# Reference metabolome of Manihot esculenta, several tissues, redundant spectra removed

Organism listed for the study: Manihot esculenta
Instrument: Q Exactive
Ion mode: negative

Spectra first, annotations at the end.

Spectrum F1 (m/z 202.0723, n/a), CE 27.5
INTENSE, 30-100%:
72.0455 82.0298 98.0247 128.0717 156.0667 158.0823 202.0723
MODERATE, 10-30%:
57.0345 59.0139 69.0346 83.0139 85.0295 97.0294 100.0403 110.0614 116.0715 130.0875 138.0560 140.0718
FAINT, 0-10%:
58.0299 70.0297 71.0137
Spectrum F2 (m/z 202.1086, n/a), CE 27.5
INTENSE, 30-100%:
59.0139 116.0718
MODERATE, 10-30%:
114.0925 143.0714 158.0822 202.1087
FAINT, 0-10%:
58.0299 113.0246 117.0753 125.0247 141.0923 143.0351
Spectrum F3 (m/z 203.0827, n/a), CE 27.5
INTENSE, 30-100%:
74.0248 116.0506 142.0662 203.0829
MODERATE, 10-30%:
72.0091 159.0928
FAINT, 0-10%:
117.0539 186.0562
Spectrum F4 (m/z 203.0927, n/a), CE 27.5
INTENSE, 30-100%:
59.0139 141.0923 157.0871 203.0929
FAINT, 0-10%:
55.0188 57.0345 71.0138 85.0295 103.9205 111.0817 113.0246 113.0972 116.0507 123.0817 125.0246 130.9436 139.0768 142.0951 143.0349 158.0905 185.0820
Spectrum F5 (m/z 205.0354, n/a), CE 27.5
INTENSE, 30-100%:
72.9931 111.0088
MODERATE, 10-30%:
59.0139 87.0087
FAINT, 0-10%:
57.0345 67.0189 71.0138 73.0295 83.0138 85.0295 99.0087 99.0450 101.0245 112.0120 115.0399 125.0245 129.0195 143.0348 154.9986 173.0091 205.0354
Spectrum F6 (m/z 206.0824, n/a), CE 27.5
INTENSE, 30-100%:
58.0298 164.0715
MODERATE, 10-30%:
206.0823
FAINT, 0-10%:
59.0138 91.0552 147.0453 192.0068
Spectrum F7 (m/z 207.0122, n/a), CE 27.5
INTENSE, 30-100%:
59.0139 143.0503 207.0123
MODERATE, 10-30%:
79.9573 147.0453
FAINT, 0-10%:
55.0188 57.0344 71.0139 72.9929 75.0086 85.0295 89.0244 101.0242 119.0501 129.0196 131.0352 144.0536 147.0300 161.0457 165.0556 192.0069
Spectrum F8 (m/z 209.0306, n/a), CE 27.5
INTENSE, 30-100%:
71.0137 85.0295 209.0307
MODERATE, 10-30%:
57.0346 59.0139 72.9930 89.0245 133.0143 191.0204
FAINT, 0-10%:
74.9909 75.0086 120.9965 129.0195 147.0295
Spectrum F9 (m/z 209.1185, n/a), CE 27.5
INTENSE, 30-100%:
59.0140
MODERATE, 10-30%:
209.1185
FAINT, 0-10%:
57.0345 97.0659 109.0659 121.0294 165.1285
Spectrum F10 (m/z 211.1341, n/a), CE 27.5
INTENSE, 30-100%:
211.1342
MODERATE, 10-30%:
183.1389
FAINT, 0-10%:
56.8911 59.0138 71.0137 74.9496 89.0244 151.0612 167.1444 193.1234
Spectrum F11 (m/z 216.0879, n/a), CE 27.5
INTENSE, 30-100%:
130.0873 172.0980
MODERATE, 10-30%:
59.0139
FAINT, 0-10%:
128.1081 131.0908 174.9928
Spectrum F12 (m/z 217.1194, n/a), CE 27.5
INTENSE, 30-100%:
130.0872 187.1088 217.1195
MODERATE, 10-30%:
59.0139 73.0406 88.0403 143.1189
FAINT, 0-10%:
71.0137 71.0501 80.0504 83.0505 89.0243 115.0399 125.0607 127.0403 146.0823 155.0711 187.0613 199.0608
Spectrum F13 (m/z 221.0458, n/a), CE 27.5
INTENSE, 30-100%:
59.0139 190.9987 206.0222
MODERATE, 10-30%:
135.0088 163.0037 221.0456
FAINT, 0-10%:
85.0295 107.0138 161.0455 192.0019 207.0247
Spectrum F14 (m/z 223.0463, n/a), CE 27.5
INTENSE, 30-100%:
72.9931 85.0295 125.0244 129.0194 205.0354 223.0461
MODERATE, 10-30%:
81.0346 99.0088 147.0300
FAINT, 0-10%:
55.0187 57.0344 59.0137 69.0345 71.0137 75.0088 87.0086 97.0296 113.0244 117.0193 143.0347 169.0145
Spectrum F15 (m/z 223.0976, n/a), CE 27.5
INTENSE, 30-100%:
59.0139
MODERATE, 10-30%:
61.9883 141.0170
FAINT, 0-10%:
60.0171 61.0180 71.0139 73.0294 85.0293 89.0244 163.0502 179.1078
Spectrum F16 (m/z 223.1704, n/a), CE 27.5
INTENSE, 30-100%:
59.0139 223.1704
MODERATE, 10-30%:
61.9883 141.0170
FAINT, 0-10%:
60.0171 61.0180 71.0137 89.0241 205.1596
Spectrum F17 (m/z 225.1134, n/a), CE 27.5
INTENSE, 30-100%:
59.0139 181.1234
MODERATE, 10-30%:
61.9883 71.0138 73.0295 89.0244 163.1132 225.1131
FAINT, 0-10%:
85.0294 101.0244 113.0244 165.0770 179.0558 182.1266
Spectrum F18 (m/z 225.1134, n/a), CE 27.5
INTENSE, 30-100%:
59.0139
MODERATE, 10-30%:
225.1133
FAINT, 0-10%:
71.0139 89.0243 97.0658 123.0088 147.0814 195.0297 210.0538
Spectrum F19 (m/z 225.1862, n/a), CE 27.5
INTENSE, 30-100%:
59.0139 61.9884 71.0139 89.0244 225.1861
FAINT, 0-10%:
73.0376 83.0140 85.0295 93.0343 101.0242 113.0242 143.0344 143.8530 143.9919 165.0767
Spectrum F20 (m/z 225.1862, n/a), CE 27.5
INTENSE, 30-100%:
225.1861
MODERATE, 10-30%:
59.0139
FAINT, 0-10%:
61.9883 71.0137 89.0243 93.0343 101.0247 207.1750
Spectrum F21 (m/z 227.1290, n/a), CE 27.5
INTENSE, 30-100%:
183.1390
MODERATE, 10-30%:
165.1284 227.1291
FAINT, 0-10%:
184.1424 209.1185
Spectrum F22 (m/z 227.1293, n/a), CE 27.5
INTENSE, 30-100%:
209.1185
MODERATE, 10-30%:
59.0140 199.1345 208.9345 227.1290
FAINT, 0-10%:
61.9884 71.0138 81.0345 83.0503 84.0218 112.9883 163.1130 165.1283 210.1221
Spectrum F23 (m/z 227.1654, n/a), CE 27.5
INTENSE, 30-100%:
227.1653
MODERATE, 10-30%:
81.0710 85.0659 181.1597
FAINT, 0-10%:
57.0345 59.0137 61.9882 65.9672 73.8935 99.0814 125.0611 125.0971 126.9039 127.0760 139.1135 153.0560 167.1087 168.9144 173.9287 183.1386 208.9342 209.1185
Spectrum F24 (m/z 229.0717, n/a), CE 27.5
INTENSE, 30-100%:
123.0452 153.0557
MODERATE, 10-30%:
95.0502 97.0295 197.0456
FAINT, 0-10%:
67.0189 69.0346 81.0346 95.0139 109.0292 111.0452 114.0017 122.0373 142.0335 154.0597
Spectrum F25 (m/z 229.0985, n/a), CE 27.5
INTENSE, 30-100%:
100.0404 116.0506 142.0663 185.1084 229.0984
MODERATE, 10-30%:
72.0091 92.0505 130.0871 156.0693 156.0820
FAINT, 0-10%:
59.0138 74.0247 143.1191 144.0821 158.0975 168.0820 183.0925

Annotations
F1 (202.0723): Composition C8H12NO5-; not identified further.
Peak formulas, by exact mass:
  202.0723 C8H12NO5- precursor
  158.0823 C7H12NO3- (loss of CO2)
  156.0667 C7H10NO3- (loss of CH2O2)
  140.0718 C7H10NO2- (loss of CH2O3)
  138.0560 C7H8NO2- (loss of CH2O2 + H2O)
  130.0875 C6H12NO2- (loss of C2O3)
  128.0717 C6H10NO2- (loss of C2H2O3)
  116.0715 C5H10NO2- (loss of C3H2O3)
  110.0614 C6H8NO- (loss of C2H4O4)
  100.0403 C4H6NO2- (loss of C4H6O3)
  98.0247 C4H4NO2- (loss of C4H8O3)
  97.0294 C5H5O2- (loss of C3H7NO3)
  85.0295 C4H5O2- (loss of C4H7NO3)
  83.0139 C4H3O2- (loss of C4H9NO3)
  82.0298 C4H4NO- (loss of C4H8O4)
  72.0455 C3H6NO- (loss of C5H6O4)
  71.0137 C3H3O2- (loss of C5H9NO3)
  70.0297 C3H4NO- (loss of C5H8O4)
  69.0346 C4H5O- (loss of C4H7NO4)
  59.0139 C2H3O2- (loss of C6H9NO3)
  58.0299 C2H4NO- (loss of C6H8O4)
  57.0345 C3H5O- (loss of C5H7NO4)
F2 (202.1086): Likely formula C9H17NO4 ([M-H]-, ion C9H16NO4-). Class: Carboxylic acids and derivatives.
Peak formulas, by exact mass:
  202.1087 C9H16NO4- precursor
  158.0822 C7H12NO3- (loss of C2H4O)
  143.0714 C7H11O3- (loss of C2H5NO)
  116.0718 C5H10NO2- (loss of C4H6O2)
  114.0925 C6H12NO- (loss of C3H4O3)
  59.0139 C2H3O2- (loss of C7H13NO2)
Chance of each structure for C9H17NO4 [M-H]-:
  3-hydroxybutyroyl 2-aminopentanoic acid, CCCC(NC(=O)CC(C)O)C(=O)O 0.24
  3-hydroxybutyroyl valine, CC(O)CC(=O)NC(C(=O)O)C(C)C (in silico) 0.18
  something else 0.58
F3 (203.0827): Neutral formula C11H12N2O2 ([M-H]-); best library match Tryptophan, SMILES NC(Cc1c[nH]c2ccccc12)C(=O)O. No standard was run, so an isomer is possible. Class: Indoles and derivatives.
Peak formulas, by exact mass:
  203.0829 C11H11N2O2- precursor
  186.0562 C11H8NO2- (loss of NH3)
  159.0928 C10H11N2- (loss of CO2)
  142.0662 C10H8N- (loss of CH3NO2)
  116.0506 C8H6N- (piece *c1c[nH]c2ccccc12)
  74.0248 C2H4NO2- glycinate
  72.0091 C2H2NO2- (loss of C9H9N)
F4 (203.0927): Composition C9H15O5-; not identified further.
Peak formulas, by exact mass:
  203.0929 C9H15O5- precursor
  185.0820 C9H13O4- (loss of H2O)
  157.0871 C8H13O3- (loss of CH2O2)
  143.0349 C6H7O4- (loss of C3H8O)
  141.0923 C8H13O2- (loss of CH2O3)
  125.0246 C6H5O3- (loss of C3H10O2)
  113.0972 C7H13O- (loss of C2H2O4)
  113.0246 C5H5O3- (loss of C4H10O2)
  111.0817 C7H11O- (loss of C2H4O4)
  59.0139 C2H3O2- (loss of C7H12O3)
  57.0345 C3H5O- (loss of C6H10O4)
F5 (205.0354): Likely formula C7H10O7 ([M-H]-, ion C7H9O7-). Class: Carboxylic acids and derivatives.
Peak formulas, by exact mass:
  205.0354 C7H9O7- precursor
  173.0091 C6H5O6- (loss of CH4O)
  143.0348 C6H7O4- (loss of CH2O3)
  111.0088 C5H3O3- (loss of C2H6O4)
  99.0087 C4H3O3- (loss of C3H6O4)
  87.0087 C3H3O3- (loss of C4H6O4)
  85.0295 C4H5O2- (loss of C3H4O5)
  83.0138 C4H3O2- (loss of C3H6O5)
  73.0295 C3H5O2- (loss of C4H4O5)
  72.9931 C2HO3- (loss of C5H8O4)
  71.0138 C3H3O2- (loss of C4H6O5)
  67.0189 C4H3O- (loss of C3H6O6)
  59.0139 C2H3O2- (loss of C5H6O5)
F6 (206.0824): C11H13NO3, [M-H]-: N-acetylphenylalanine or an isomer (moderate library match). C(=O)(O)C(Cc1ccccc1)NC(C)=O. (Carboxylic acids and derivatives).
Peak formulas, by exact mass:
  206.0823 C11H12NO3- precursor
  164.0715 C9H10NO2- (loss of C2H2O)
  147.0453 C9H7O2- (loss of C2H5NO)
  91.0552 C7H7- (loss of C4H5NO3)
  58.0298 C2H4NO- (loss of C9H8O2)
F7 (207.0122): Likely formula C10H8O3S ([M-H]-, ion C10H7O3S-). Class: Naphthalenes.
Peak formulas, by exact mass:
  207.0123 C10H7O3S- precursor
  147.0453 C9H7O2- (loss of COS)
  143.0503 C10H7O- (loss of O2S)
  75.0086 C2H3O3- (loss of C8H4S)
  72.9929 C2HO3- (loss of C8H6S)
  71.0139 C3H3O2- (loss of C7H4OS)
  59.0139 C2H3O2- (loss of C8H4OS)
  55.0188 C3H3O- (loss of C7H4O2S)
Chance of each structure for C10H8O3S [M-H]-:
  1-naphthalenesulfonate, O=S(=O)(O)c1cccc2ccccc12 0.22
  2-Naphthalenesulfonic acid, O=S(=O)(O)c1ccc2ccccc2c1 0.19
  something else 0.59
F8 (209.0306): Putatively Mucic acid (C6H10O8, [M-H]-): OC(=O)C(O)C(O)C(O)C(O)C(=O)O A positional isomer or stereoisomer could give the same spectrum. Class: Organic oxygen compounds / Organooxygen compounds.
Peak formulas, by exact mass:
  209.0307 C6H9O8- precursor
  147.0295 C5H7O5- (loss of CH2O3)
  133.0143 C4H5O5- (piece *C(O)C(O)C(O)C(=O)O)
  129.0195 C5H5O4- (loss of CH4O4)
  89.0245 C3H5O3- (loss of C3H4O5)
  85.0295 C4H5O2- (loss of C2H4O6)
  75.0086 C2H3O3- (loss of C4H6O5)
  72.9930 C2HO3- (loss of C4H8O5)
  71.0137 C3H3O2- (loss of C3H6O6)
  59.0139 C2H3O2- acetate or sugar cross-ring ion
  57.0346 C3H5O- (loss of C3H4O7)
F9 (209.1185): Putatively Jasmonic acid (C12H18O3, [M-H]-): CCC=CCC1C(=O)CCC1CC(=O)O A positional isomer or stereoisomer could give the same spectrum. Class: Lipids and lipid-like molecules > Fatty Acyls.
Peak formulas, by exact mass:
  209.1185 C12H17O3- precursor
  165.1285 C11H17O- (loss of CO2)
  109.0659 C7H9O- (loss of C5H8O2)
  97.0659 C6H9O- (loss of C6H8O2)
  59.0140 C2H3O2- acetate or sugar cross-ring ion
  57.0345 C3H5O- (loss of C9H12O2)
F10 (211.1341): Likely formula C12H20O3 ([M-H]-, ion C12H19O3-).
Peak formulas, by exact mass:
  211.1342 C12H19O3- precursor
  193.1234 C12H17O2- (loss of H2O)
  183.1389 C11H19O2- (loss of CO)
  167.1444 C11H19O- (loss of CO2)
  89.0244 C3H5O3- (loss of C9H14)
  71.0137 C3H3O2- (loss of C9H16O)
  59.0138 C2H3O2- (loss of C10H16O)
F11 (216.0879): Likely formula C9H15NO5 ([M-H]-, ion C9H14NO5-). Class: Carboxylic acids and derivatives.
Peak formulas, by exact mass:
  172.0980 C8H14NO3- (loss of CO2)
  130.0873 C6H12NO2- (loss of C3H2O3)
  128.1081 C7H14NO- (loss of C2O4)
  59.0139 C2H3O2- (loss of C7H11NO3)
Chance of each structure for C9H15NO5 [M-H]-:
  2-[(2-carboxyacetyl)amino]-3-methylpentanoic acid, CCC(C)C(NC(=O)CC(=O)O)C(=O)O (in silico) 0.13
  2-[(2-carboxyacetyl)amino]-4-methylpentanoic acid, CC(C)CC(NC(=O)CC(=O)O)C(=O)O (in silico) 0.04
  something else 0.83
F12 (217.1194): Likely formula C9H18N2O4 ([M-H]-, ion C9H17N2O4-). Class: Carboxylic acids and derivatives.
Peak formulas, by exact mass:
  217.1195 C9H17N2O4- precursor
  187.1088 C8H15N2O3- (loss of CH2O)
  155.0711 C8H11O3- (loss of CH6N2O)
  146.0823 C6H12NO3- (loss of C3H5NO)
  143.1189 C7H15N2O- (loss of C2H2O3)
  130.0872 C6H12NO2- (loss of C3H5NO2)
  127.0403 C6H7O3- (loss of C3H10N2O)
  115.0399 C5H7O3- (loss of C4H10N2O)
  89.0243 C3H5O3- (loss of C6H12N2O)
  88.0403 C3H6NO2- (loss of C6H11NO2)
  83.0505 C5H7O- (loss of C4H10N2O3)
  73.0406 C2H5N2O- (loss of C7H12O3)
  71.0501 C4H7O- (loss of C5H10N2O3)
  71.0137 C3H3O2- (loss of C6H14N2O2)
  59.0139 C2H3O2- (loss of C7H14N2O2)
Chance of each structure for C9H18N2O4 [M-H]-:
  Serylleucine, CC(C)CC(NC(=O)C(N)CO)C(=O)O 0.06
  Ser-Ile, CCC(C)C(NC(=O)C(N)CO)C(=O)O 0.05
  something else 0.89
F13 (221.0458): Isofraxidin, C11H10O5, [M-H]-, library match (level 2). SMILES COc1cc2ccc(=O)oc2c(OC)c1O. Belongs to Phenylpropanoids and polyketides / Coumarins and derivatives.
Peak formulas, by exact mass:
  221.0456 C11H9O5- precursor
  206.0222 C10H6O5-•
F14 (223.0463): Likely formula C7H12O8 ([M-H]-, ion C7H11O8-). Class: Hydroxy acids and derivatives.
Peak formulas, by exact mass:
  223.0461 C7H11O8- precursor
  205.0354 C7H9O7- (loss of H2O)
  147.0300 C5H7O5- (loss of C2H4O3)
  143.0347 C6H7O4- (loss of CH4O4)
  129.0194 C5H5O4- (loss of C2H6O4)
  125.0244 C6H5O3- (loss of CH6O5)
  117.0193 C4H5O4- (loss of C3H6O4)
  113.0244 C5H5O3- (loss of C2H6O5)
  99.0088 C4H3O3- (loss of C3H8O5)
  97.0296 C5H5O2- (loss of C2H6O6)
  87.0086 C3H3O3- (loss of C4H8O5)
  85.0295 C4H5O2- (loss of C3H6O6)
  81.0346 C5H5O- (loss of C2H6O7)
  75.0088 C2H3O3- (loss of C5H8O5)
  72.9931 C2HO3- (loss of C5H10O5)
  71.0137 C3H3O2- (loss of C4H8O6)
  69.0345 C4H5O- (loss of C3H6O7)
  59.0137 C2H3O2- (loss of C5H8O6)
  57.0344 C3H5O- (loss of C4H6O7)
Chance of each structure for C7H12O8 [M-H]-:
  2,3,4,5-tetrahydroxyheptanedioic acid, O=C(O)CC(O)C(O)C(O)C(O)C(=O)O 0.13
  2,3,4,6-tetrahydroxyheptanedioic acid, O=C(O)C(O)CC(O)C(O)C(O)C(=O)O (in silico) 0.12
  3-(1,2-dihydroxyethyl)-2,4-dihydroxypentanedioic acid, O=C(O)C(O)C(C(O)CO)C(O)C(=O)O 0.05
  2,3,4,5-tetrahydroxy-5-(3-hydroxyoxiran-2-yl)pentanoic acid, O=C(O)C(O)C(O)C(O)C(O)C1OC1O 0.04
  something else 0.66
F15 (223.0976): Composition C12H15O4-; not identified further.
Peak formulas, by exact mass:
  179.1078 C11H15O2- (loss of CO2)
  89.0244 C3H5O3- (loss of C9H10O)
  71.0139 C3H3O2- (loss of C9H12O2)
  59.0139 C2H3O2- (loss of C10H12O2)
F16 (223.1704): Composition C14H23O2-; not identified further. Class: Fatty Acyls.
Peak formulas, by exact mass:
  223.1704 C14H23O2- precursor
  59.0139 C2H3O2- (loss of C12H20)
F17 (225.1134): Composition C12H17O4-; not identified further.
Peak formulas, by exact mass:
  225.1131 C12H17O4- precursor
  181.1234 C11H17O2- (loss of CO2)
  163.1132 C11H15O- (loss of CH2O3)
  101.0244 C4H5O3- (loss of C8H12O)
  89.0244 C3H5O3- (loss of C9H12O)
  73.0295 C3H5O2- (loss of C9H12O2)
  71.0138 C3H3O2- (loss of C9H14O2)
  59.0139 C2H3O2- (loss of C10H14O2)
F18 (225.1134): Likely formula C12H18O4 ([M-H]-, ion C12H17O4-).
Peak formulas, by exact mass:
  225.1133 C12H17O4- precursor
  97.0658 C6H9O- (loss of C6H8O3)
  59.0139 C2H3O2- (loss of C10H14O2)
Chance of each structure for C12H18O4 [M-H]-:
  12-hydroxyjasmonic acid, O=C(O)CC1CCC(=O)C1CC=CCCO 0.42
  4'-hydroxyjasmonic acid, CC(O)C=CCC1C(=O)CCC1CC(=O)O 0.06
  something else 0.52
F19 (225.1862): Composition C14H25O2-; not identified further.
Peak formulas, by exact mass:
  225.1861 C14H25O2- precursor
  93.0343 C6H5O- (loss of C8H20O)
  85.0295 C4H5O2- (loss of C10H20)
  71.0139 C3H3O2- (loss of C11H22)
  59.0139 C2H3O2- (loss of C12H22)
F20 (225.1862): Composition C14H25O2-; not identified further.
Peak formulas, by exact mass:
  225.1861 C14H25O2- precursor
  207.1750 C14H23O- (loss of H2O)
  93.0343 C6H5O- (loss of C8H20O)
  71.0137 C3H3O2- (loss of C11H22)
  59.0139 C2H3O2- (loss of C12H22)
F21 (227.1290): Composition C12H19O4-; not identified further. Class: Fatty Acyls.
Peak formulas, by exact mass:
  227.1291 C12H19O4- precursor
  183.1390 C11H19O2- (loss of CO2)
  165.1284 C11H17O- (loss of CH2O3)
F22 (227.1293): Composition C12H19O4-; not identified further.
Peak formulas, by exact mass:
  227.1290 C12H19O4- precursor
  209.1185 C12H17O3- (loss of H2O)
  199.1345 C11H19O3- (loss of CO)
  165.1283 C11H17O- (loss of CH2O3)
  163.1130 C11H15O- (loss of CH2O2 + H2O)
  83.0503 C5H7O- (loss of C7H12O3)
  59.0140 C2H3O2- (loss of C10H16O2)
F23 (227.1654): Composition C13H23O3-; not identified further.
Peak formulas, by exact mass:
  227.1653 C13H23O3- precursor
  183.1386 C11H19O2- (loss of C2H4O)
  181.1597 C12H21O- (loss of CH2O2)
  139.1135 C9H15O- (loss of C4H8O2)
  127.0760 C7H11O2- (loss of C6H12O)
  125.0971 C8H13O- (loss of C5H10O2)
  125.0611 C7H9O2- (loss of C6H14O)
  99.0814 C6H11O- (loss of C7H12O2)
  85.0659 C5H9O- (loss of C8H14O2)
  81.0710 C6H9- (loss of C7H14O3)
  59.0137 C2H3O2- (loss of C11H20O)
  57.0345 C3H5O- (loss of C10H18O2)
F24 (229.0717): Likely formula C10H14O6 ([M-H]-, ion C10H13O6-).
Peak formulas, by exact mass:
  197.0456 C9H9O5- (loss of CH4O)
  153.0557 C8H9O3- (loss of C2H4O3)
  123.0452 C7H7O2- (loss of C3H6O4)
  111.0452 C6H7O2- (loss of C4H6O4)
  109.0292 C6H5O2- (loss of C4H8O4)
  97.0295 C5H5O2- (loss of C5H8O4)
  95.0502 C6H7O- (loss of C4H6O5)
  95.0139 C5H3O2- (loss of C5H10O4)
  81.0346 C5H5O- (loss of C5H8O5)
  69.0346 C4H5O- (loss of C6H8O5)
  67.0189 C4H3O- (loss of C6H10O5)
F25 (229.0985): Level 2: Tetrahydroharman-3-carboxylic acid | C13H14N2O2 | [M-H]- | CC1NC(C(=O)O)Cc2c1[nH]c1ccccc21. Compound class: Harmala alkaloids.
Peak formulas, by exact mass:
  229.0984 C13H13N2O2- precursor
  185.1084 C12H13N2- (loss of CO2)
  183.0925 C12H11N2- (loss of CH2O2)
  168.0820 C12H10N- (loss of CH3NO2)
  158.0975 C11H12N- (loss of C2HNO2)
  156.0820 C11H10N- (loss of C2H3NO2)
  156.0693 C10H8N2-•
  144.0821 C10H10N- (loss of C3H3NO2)
  142.0663 C10H8N- (loss of C3H5NO2)
  116.0506 C8H6N- (loss of C5H7NO2)
  100.0404 C4H6NO2- (loss of C9H7N)
  92.0505 C6H6N- (loss of C7H7NO2)
  74.0247 C2H4NO2- glycinate
  72.0091 C2H2NO2- (loss of C11H11N)
